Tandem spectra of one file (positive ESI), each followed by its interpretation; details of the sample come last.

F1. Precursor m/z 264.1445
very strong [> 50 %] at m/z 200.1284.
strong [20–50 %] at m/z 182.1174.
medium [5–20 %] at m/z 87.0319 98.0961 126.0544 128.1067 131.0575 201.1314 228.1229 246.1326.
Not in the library, but it fragments like a known compound (CC(C)(C)C(N)C(=O)OCC(=O)C(O)C(O)C(O)CO) offset by -30.0106 = -CH2O. Formula C11H21NO6, [M+H]+. The scaffold is a hypothesis. tR 0.5 min.

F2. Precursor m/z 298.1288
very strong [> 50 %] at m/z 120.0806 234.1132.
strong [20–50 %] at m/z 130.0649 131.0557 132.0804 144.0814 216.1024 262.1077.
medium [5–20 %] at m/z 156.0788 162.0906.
Ion C14H20NO6+, likely [M+H]+ of C14H19NO6; structure open. Likely class: Carboxylic acids and derivatives. tR 0.8 min.
Possible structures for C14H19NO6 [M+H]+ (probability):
  O=C(O)C(Cc1ccccc1)NCC1(O)OCC(O)C1O, p=0.28
  O=CC(NC(Cc1ccccc1)C(=O)O)C(O)C(O)CO (in silico), p=0.05
  O=C(O)C(Cc1ccccc1)N=CC(O)C(O)C(O)CO (in silico), p=0.03
  other, p=0.64

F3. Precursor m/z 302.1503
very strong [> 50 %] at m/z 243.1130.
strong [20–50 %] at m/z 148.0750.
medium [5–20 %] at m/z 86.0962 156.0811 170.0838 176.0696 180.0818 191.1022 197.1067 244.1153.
Ion C16H20N3O3+; neutral C16H19N3O3, RDBE 9; structure open. tR 1.0 min.

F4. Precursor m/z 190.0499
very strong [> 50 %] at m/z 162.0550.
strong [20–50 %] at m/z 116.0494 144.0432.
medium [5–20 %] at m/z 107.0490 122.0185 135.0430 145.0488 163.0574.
Ion formula C10H8NO3+; adduct and structure open. This ion alone may not settle the call. tR 2.1 min.

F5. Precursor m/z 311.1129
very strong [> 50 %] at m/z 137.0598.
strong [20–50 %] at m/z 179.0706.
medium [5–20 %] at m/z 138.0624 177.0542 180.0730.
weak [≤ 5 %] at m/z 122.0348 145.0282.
Ion formula C15H19O7+; adduct and structure open. tR 3.0 min.

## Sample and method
Sample origin: Acinonyx jubatus
Instrument: maXis
Preparation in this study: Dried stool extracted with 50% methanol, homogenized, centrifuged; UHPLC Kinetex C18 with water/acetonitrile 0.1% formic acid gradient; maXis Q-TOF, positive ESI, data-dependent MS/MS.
Treatment: Special Beef diet
Health: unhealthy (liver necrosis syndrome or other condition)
Material: feces
Project: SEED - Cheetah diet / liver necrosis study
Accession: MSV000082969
